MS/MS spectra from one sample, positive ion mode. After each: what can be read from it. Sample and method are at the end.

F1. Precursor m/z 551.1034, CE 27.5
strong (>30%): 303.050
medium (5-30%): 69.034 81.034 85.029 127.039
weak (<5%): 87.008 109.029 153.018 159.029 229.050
[M+H]+, C24H22O15, O=C(O)CC(=O)OCC1OC(Oc2c(-c3ccc(O)c(O)c3)oc3cc(O)cc(O)c3c2=O)C(O)C(O)C1O, Quercetin 3-O-malonylglucoside [level 2] Stereochemistry is not determined. Class: Flavonoids.
Assigned peaks: m/z 69.034 C4H5O+; m/z 81.034 C5H5O+; m/z 85.029 C4H5O2+; m/z 87.008 C3H3O3+; m/z 109.029 C6H5O2+; m/z 127.039 C6H7O3+; m/z 153.018 C7H5O4+; m/z 159.029 C6H7O5+; m/z 229.050 C13H9O4+; m/z 303.050 C15H11O7+

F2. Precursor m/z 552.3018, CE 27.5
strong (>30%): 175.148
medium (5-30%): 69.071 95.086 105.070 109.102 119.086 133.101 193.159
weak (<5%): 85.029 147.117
Ion formula C25H46NO12+; adduct and structure open. Likely class: Prenol lipids.
Assigned peaks: m/z 69.071 C5H9+; m/z 95.086 C7H11+; m/z 105.070 C8H9+; m/z 109.102 C8H13+; m/z 119.086 C9H11+; m/z 133.101 C10H13+; m/z 147.117 C11H15+; m/z 175.148 C13H19+; m/z 193.159 C13H21O+

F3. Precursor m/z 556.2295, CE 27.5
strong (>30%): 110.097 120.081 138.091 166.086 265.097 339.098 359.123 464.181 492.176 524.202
C28H34N3O9+; most likely C28H33N3O9 as [M+H]+. No structure assigned. Likely class: Tetrapyrroles and derivatives.
Assigned peaks: m/z 110.097 C7H12N+; m/z 120.081 C8H10N+; m/z 138.091 C8H12NO+; m/z 166.086 C9H12NO2+; m/z 265.097 C16H13N2O2+; m/z 339.098 C18H15N2O5+; m/z 359.123 C18H19N2O6+ (C10H15NO3 lost); m/z 464.181 C25H26N3O6+ (C3H8O3 lost); m/z 492.176 C26H26N3O7+ (C2H8O2 lost)

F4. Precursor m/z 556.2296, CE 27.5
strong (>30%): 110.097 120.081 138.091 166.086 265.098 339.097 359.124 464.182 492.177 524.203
C28H34N3O9+; most likely C28H33N3O9 as [M+H]+. No structure assigned. Likely class: Tetrapyrroles and derivatives.
Assigned peaks: m/z 110.097 C7H12N+; m/z 120.081 C8H10N+; m/z 138.091 C8H12NO+; m/z 166.086 C9H12NO2+; m/z 265.098 C16H13N2O2+; m/z 339.097 C18H15N2O5+; m/z 359.124 C18H19N2O6+ (C10H15NO3 lost); m/z 464.182 C25H26N3O6+ (C3H8O3 lost); m/z 492.177 C26H26N3O7+ (C2H8O2 lost); m/z 524.203 C27H30N3O8+ (CH4O lost)

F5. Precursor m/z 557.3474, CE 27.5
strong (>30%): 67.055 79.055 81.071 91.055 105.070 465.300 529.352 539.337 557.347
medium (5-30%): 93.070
Ion formula C33H49O7+; adduct and structure open.
Assigned peaks: m/z 67.055 C5H7+; m/z 79.055 C6H7+; m/z 81.071 C6H9+; m/z 91.055 C7H7+; m/z 93.070 C7H9+; m/z 105.070 C8H9+; m/z 465.300 C30H41O4+ (C3H8O3 lost); m/z 529.352 C32H49O6+ (CO lost); m/z 539.337 C33H47O6+ (H2O lost); m/z 557.347 C33H49O7+ (precursor)

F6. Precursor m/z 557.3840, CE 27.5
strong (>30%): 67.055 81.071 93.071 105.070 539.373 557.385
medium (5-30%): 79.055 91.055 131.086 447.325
Ion formula C34H53O6+; adduct and structure open.
Assigned peaks: m/z 67.055 C5H7+; m/z 79.055 C6H7+; m/z 81.071 C6H9+; m/z 91.055 C7H7+; m/z 93.071 C7H9+; m/z 105.070 C8H9+; m/z 131.086 C10H11+; m/z 539.373 C34H51O5+ (H2O lost); m/z 557.385 C34H53O6+ (precursor)

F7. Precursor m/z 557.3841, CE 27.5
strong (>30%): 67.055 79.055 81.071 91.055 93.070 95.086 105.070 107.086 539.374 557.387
Ion formula C34H53O6+; adduct and structure open.
Assigned peaks: m/z 67.055 C5H7+; m/z 79.055 C6H7+; m/z 81.071 C6H9+; m/z 91.055 C7H7+; m/z 93.070 C7H9+; m/z 95.086 C7H11+; m/z 105.070 C8H9+; m/z 107.086 C8H11+; m/z 539.374 C34H51O5+ (H2O lost); m/z 557.387 C34H53O6+ (precursor)

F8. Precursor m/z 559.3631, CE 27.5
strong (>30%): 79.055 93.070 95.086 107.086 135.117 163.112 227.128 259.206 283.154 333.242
Ion formula C33H51O7+; adduct and structure open.
Assigned peaks: m/z 79.055 C6H7+; m/z 93.070 C7H9+; m/z 95.086 C7H11+; m/z 107.086 C8H11+; m/z 135.117 C10H15+; m/z 163.112 C11H15O+; m/z 227.128 C12H19O4+; m/z 259.206 C18H27O+; m/z 283.154 C15H23O5+; m/z 333.242 C21H33O3+

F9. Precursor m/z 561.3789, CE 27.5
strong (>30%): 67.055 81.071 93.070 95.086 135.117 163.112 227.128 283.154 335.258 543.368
Ion formula C33H53O7+; adduct and structure open.
Assigned peaks: m/z 67.055 C5H7+; m/z 81.071 C6H9+; m/z 93.070 C7H9+; m/z 95.086 C7H11+; m/z 135.117 C10H15+; m/z 163.112 C11H15O+; m/z 227.128 C12H19O4+; m/z 283.154 C15H23O5+; m/z 335.258 C21H35O3+; m/z 543.368 C33H51O6+ (H2O lost)

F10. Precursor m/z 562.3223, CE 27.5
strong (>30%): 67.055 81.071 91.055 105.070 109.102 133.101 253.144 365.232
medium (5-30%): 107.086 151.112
C27H48NO11+; most likely C27H44O11 as [M+NH4]+. No structure assigned.
Assigned peaks: m/z 67.055 C5H7+; m/z 81.071 C6H9+; m/z 91.055 C7H7+; m/z 105.070 C8H9+; m/z 107.086 C8H11+; m/z 109.102 C8H13+; m/z 133.101 C10H13+; m/z 151.112 C10H15O+; m/z 253.144 C14H21O4+; m/z 365.232 C21H33O5+ (C6H15NO6 lost)

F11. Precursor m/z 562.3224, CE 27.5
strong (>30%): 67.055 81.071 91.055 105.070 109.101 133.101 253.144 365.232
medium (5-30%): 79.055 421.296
C27H48NO11+; most likely C27H44O11 as [M+NH4]+. No structure assigned.
Assigned peaks: m/z 67.055 C5H7+; m/z 79.055 C6H7+; m/z 81.071 C6H9+; m/z 91.055 C7H7+; m/z 105.070 C8H9+; m/z 109.101 C8H13+; m/z 133.101 C10H13+; m/z 253.144 C14H21O4+; m/z 365.232 C21H33O5+ (C6H15NO6 lost); m/z 421.296 C25H41O5+ (C2H7NO6 lost)

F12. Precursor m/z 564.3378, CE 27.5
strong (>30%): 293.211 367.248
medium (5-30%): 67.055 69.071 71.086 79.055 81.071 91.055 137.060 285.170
C27H50NO11+; most likely C27H46O11 as [M+NH4]+. No structure assigned.
Assigned peaks: m/z 67.055 C5H7+; m/z 69.071 C5H9+; m/z 71.086 C5H11+; m/z 79.055 C6H7+; m/z 81.071 C6H9+; m/z 91.055 C7H7+; m/z 137.060 C8H9O2+; m/z 285.170 C15H25O5+; m/z 293.211 C18H29O3+; m/z 367.248 C21H35O5+ (C6H15NO6 lost)

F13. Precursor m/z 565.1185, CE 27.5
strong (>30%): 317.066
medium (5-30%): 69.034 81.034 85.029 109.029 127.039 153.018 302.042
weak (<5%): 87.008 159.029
Isorhamnetin 3-(6''-malonylglucoside), COc1cc(-c2oc3cc(O)cc(O)c3c(=O)c2OC2OC(COC(=O)CC(=O)O)C(O)C(O)C2O)ccc1O or a close isomer (C25H24O15, [M+H]+). Likely class: Flavonoids.
Candidates for C25H24O15 [M+H]+, with the chance of each: Isorhamnetin 3-(6''-malonylglucoside), COc1cc(-c2oc3cc(O)cc(O)c3c(=O)c2OC2OC(COC(=O)CC(=O)O)C(O)C(O)C2O)ccc1O: 48%; not listed: 52%
Assigned peaks: m/z 69.034 C4H5O+; m/z 81.034 C5H5O+; m/z 85.029 C4H5O2+; m/z 87.008 C3H3O3+; m/z 109.029 C6H5O2+; m/z 127.039 C6H7O3+; m/z 153.018 C7H5O4+; m/z 302.042 C15H10O7+•; m/z 317.066 C16H13O7+

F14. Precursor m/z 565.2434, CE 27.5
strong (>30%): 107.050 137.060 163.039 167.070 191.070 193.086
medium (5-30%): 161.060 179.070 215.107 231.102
Best ion formula, uncertain: C32H37O9+.
Assigned peaks: m/z 107.050 C7H7O+; m/z 137.060 C8H9O2+; m/z 161.060 C10H9O2+; m/z 163.039 C9H7O3+; m/z 167.070 C9H11O3+; m/z 179.070 C10H11O3+; m/z 191.070 C11H11O3+; m/z 193.086 C11H13O3+; m/z 215.107 C14H15O2+; m/z 231.102 C14H15O3+

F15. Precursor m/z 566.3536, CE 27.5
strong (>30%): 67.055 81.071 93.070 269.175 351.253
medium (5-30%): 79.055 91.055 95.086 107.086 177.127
C27H52NO11+; most likely C27H48O11 as [M+NH4]+. No structure assigned.
Assigned peaks: m/z 67.055 C5H7+; m/z 79.055 C6H7+; m/z 81.071 C6H9+; m/z 91.055 C7H7+; m/z 93.070 C7H9+; m/z 95.086 C7H11+; m/z 107.086 C8H11+; m/z 177.127 C12H17O+; m/z 269.175 C15H25O4+

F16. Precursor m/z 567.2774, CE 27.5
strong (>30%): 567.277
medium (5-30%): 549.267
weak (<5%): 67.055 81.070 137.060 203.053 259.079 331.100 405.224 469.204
C27H44NaO11+; most likely C27H44O11 as [M+Na]+. No structure assigned.
Assigned peaks: m/z 67.055 C5H7+; m/z 81.070 C6H9+; m/z 137.060 C8H9O2+; m/z 203.053 C6H12NaO6+; m/z 259.079 C9H16NaO7+; m/z 331.100 C12H20NaO9+; m/z 549.267 C27H42NaO10+ (H2O lost); m/z 567.277 C27H44NaO11+ (precursor)

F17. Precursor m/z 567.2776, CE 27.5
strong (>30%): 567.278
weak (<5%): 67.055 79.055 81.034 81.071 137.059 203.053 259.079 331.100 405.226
C27H44NaO11+; most likely C27H44O11 as [M+Na]+. No structure assigned.
Candidates for C27H44O11 [M+Na]+, with the chance of each: C=CC(=C)CCC=C(C)CCC=C(C)COC1OC(CO)C(OC2OC(CO)C(O)C(O)C2O)C(O)C1O: 13%; not listed: 87%
Assigned peaks: m/z 67.055 C5H7+; m/z 79.055 C6H7+; m/z 81.034 C5H5O+; m/z 81.071 C6H9+; m/z 137.059 C8H9O2+; m/z 203.053 C6H12NaO6+; m/z 259.079 C9H16NaO7+; m/z 331.100 C12H20NaO9+; m/z 405.226 C21H34NaO6+ (C6H10O5 lost); m/z 567.278 C27H44NaO11+ (precursor)

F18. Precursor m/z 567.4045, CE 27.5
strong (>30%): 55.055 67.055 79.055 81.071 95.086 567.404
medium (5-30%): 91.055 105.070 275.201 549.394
Ion formula C36H55O5+; adduct and structure open.
Assigned peaks: m/z 55.055 C4H7+; m/z 67.055 C5H7+; m/z 79.055 C6H7+; m/z 81.071 C6H9+; m/z 91.055 C7H7+; m/z 95.086 C7H11+; m/z 105.070 C8H9+; m/z 275.201 C18H27O2+; m/z 549.394 C36H53O4+ (H2O lost); m/z 567.404 C36H55O5+ (precursor)

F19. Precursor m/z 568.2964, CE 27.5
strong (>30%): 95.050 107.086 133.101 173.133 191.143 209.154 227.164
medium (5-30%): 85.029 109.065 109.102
C25H46NO13+; most likely C25H42O13 as [M+NH4]+. No structure assigned.
Assigned peaks: m/z 85.029 C4H5O2+; m/z 95.050 C6H7O+; m/z 107.086 C8H11+; m/z 109.065 C7H9O+; m/z 109.102 C8H13+; m/z 133.101 C10H13+; m/z 173.133 C13H17+; m/z 191.143 C13H19O+; m/z 209.154 C13H21O2+; m/z 227.164 C13H23O3+

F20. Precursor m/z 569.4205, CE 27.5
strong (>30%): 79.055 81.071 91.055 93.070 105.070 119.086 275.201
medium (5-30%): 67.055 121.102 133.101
Ion formula C36H57O5+; adduct and structure open.
Assigned peaks: m/z 67.055 C5H7+; m/z 79.055 C6H7+; m/z 81.071 C6H9+; m/z 91.055 C7H7+; m/z 93.070 C7H9+; m/z 105.070 C8H9+; m/z 119.086 C9H11+; m/z 121.102 C9H13+; m/z 133.101 C10H13+; m/z 275.201 C18H27O2+

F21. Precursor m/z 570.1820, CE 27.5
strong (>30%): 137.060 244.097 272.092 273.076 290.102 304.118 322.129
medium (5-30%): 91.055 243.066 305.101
Ion formula C25H32NO14+; adduct and structure open.
Assigned peaks: m/z 91.055 C7H7+; m/z 137.060 C8H9O2+; m/z 243.066 C14H11O4+; m/z 244.097 C14H14NO3+; m/z 272.092 C15H14NO4+; m/z 273.076 C15H13O5+; m/z 290.102 C15H16NO5+; m/z 304.118 C16H18NO5+; m/z 322.129 C16H20NO6+

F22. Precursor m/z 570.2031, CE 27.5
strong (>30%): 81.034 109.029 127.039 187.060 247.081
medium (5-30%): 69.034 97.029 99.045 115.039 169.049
Ion formula C22H36NO16+; adduct and structure open. Likely class: Carboxylic acids and derivatives.
Assigned peaks: m/z 69.034 C4H5O+; m/z 81.034 C5H5O+; m/z 97.029 C5H5O2+; m/z 99.045 C5H7O2+; m/z 109.029 C6H5O2+; m/z 115.039 C5H7O3+; m/z 127.039 C6H7O3+; m/z 169.049 C8H9O4+; m/z 187.060 C8H11O5+; m/z 247.081 C10H15O7+

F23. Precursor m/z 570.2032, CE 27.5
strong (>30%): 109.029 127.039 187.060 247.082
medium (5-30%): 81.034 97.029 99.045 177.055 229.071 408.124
Ion formula C22H36NO16+; adduct and structure open. Likely class: Carboxylic acids and derivatives.
Assigned peaks: m/z 81.034 C5H5O+; m/z 97.029 C5H5O2+; m/z 99.045 C5H7O2+; m/z 109.029 C6H5O2+; m/z 127.039 C6H7O3+; m/z 177.055 C10H9O3+; m/z 187.060 C8H11O5+; m/z 229.071 C10H13O6+; m/z 247.082 C10H15O7+

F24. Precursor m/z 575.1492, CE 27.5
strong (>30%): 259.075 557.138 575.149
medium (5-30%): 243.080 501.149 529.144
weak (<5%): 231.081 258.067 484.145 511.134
C38H23O6+; most likely C38H22O6 as [M+H]+. No structure assigned.
Candidates for C38H22O6 [M+H]+, with the chance of each: O=C1C(O)=C(C2=C(O)C(=O)c3c(-c4ccc(O)cc4)ccc4cccc2c34)c2cccc3ccc(-c4ccc(O)cc4)c1c23: 12%; O=C1c2c(-c3ccccc3)ccc3ccc4c(c23)C2C3c5c(ccc6ccc(-c7ccccc7)c(c56)C(=O)C3(O)O4)OC12O: 10%; not listed: 78%
Assigned peaks: m/z 231.081 C17H11O+; m/z 243.080 C18H11O+; m/z 259.075 C18H11O2+; m/z 501.149 C36H21O3+ (C2H2O3 lost); m/z 511.134 C37H19O3+ (CH2O2 + H2O lost); m/z 529.144 C37H21O4+ (CH2O2 lost); m/z 557.138 C38H21O5+ (H2O lost); m/z 575.149 C38H23O6+ (precursor)

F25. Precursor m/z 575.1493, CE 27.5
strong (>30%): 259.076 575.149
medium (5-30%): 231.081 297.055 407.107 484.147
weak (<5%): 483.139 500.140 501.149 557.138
C38H23O6+; most likely C38H22O6 as [M+H]+. No structure assigned.
Candidates for C38H22O6 [M+H]+, with the chance of each: O=C1C(O)=C(C2=C(O)C(=O)c3c(-c4ccc(O)cc4)ccc4cccc2c34)c2cccc3ccc(-c4ccc(O)cc4)c1c23: 12%; O=C1c2c(-c3ccccc3)ccc3ccc4c(c23)C2C3c5c(ccc6ccc(-c7ccccc7)c(c56)C(=O)C3(O)O4)OC12O: 10%; not listed: 78%
Assigned peaks: m/z 231.081 C17H11O+; m/z 259.076 C18H11O2+; m/z 483.139 C36H19O2+ (C2H4O4 lost); m/z 484.147 C36H20O2+•; m/z 500.140 C36H20O3+•; m/z 501.149 C36H21O3+ (C2H2O3 lost); m/z 557.138 C38H21O5+ (H2O lost); m/z 575.149 C38H23O6+ (precursor)

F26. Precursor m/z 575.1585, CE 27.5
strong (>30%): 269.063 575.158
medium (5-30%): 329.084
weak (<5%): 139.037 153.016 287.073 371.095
C22H32NaO16+; most likely C22H32O16 as [M+Na]+. No structure assigned. Likely class: Carboxylic acids and derivatives.
Candidates for C22H32O16 [M+Na]+, with the chance of each: CC(=O)OCC1OC(OC2(CO)OC(CO)C(OC(C)=O)C2OC(C)=O)C(OC(C)=O)C(OC(C)=O)C1O: 7%; CC(=O)OCC1OC(OC2C(COC(C)=O)OC(O)C(OC(C)=O)C2OC(C)=O)C(OC(C)=O)C(O)C1O: 6%; CC(=O)OCC1OC(OC2C(COC(C)=O)OC(OC(C)=O)C(OC(C)=O)C2O)C(OC(C)=O)C(O)C1O: 6%; CC(=O)OCC1OC(OC2C(COC(C)=O)OC(O)C(OC(C)=O)C2OC(C)=O)C(O)C(O)C1OC(C)=O: 5%; not listed: 76%
Assigned peaks: m/z 139.037 C5H8NaO3+; m/z 153.016 C5H6NaO4+; m/z 269.063 C10H14NaO7+; m/z 287.073 C10H16NaO8+; m/z 329.084 C12H18NaO9+; m/z 371.095 C14H20NaO10+; m/z 575.158 C22H32NaO16+ (precursor)

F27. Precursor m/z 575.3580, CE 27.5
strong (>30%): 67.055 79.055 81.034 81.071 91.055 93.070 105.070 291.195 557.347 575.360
Ion formula C33H51O8+; adduct and structure open.
Assigned peaks: m/z 67.055 C5H7+; m/z 79.055 C6H7+; m/z 81.034 C5H5O+; m/z 81.071 C6H9+; m/z 91.055 C7H7+; m/z 93.070 C7H9+; m/z 105.070 C8H9+; m/z 291.195 C18H27O3+; m/z 557.347 C33H49O7+ (H2O lost); m/z 575.360 C33H51O8+ (precursor)

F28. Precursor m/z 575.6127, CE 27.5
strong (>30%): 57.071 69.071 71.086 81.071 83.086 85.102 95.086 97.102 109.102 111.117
Best ion formula, uncertain: C40H79O+.
Assigned peaks: m/z 57.071 C4H9+; m/z 69.071 C5H9+; m/z 71.086 C5H11+; m/z 81.071 C6H9+; m/z 83.086 C6H11+; m/z 85.102 C6H13+; m/z 95.086 C7H11+; m/z 97.102 C7H13+; m/z 109.102 C8H13+; m/z 111.117 C8H15+

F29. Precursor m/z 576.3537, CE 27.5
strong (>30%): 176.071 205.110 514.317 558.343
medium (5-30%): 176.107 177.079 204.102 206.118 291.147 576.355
Best ion formula, uncertain: C32H50NO8+.
Assigned peaks: m/z 176.071 C10H10NO2+; m/z 176.107 C11H14NO+; m/z 204.102 C12H14NO2+; m/z 205.110 C12H15NO2+•; m/z 206.118 C12H16NO2+; m/z 514.317 C30H44NO6+ (C2H6O2 lost); m/z 558.343 C32H48NO7+ (H2O lost); m/z 576.355 C32H50NO8+ (precursor)

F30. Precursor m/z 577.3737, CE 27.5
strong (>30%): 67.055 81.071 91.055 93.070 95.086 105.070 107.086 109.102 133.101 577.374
Ion formula C33H53O8+; adduct and structure open.
Assigned peaks: m/z 67.055 C5H7+; m/z 81.071 C6H9+; m/z 91.055 C7H7+; m/z 93.070 C7H9+; m/z 95.086 C7H11+; m/z 105.070 C8H9+; m/z 107.086 C8H11+; m/z 109.102 C8H13+; m/z 133.101 C10H13+; m/z 577.374 C33H53O8+ (precursor)

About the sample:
Source given for the study: Musa balbisiana
Mass spectrometer: Q Exactive
Title: Reference metabolome of Musa balbisiana, several tissues, redundant spectra removed
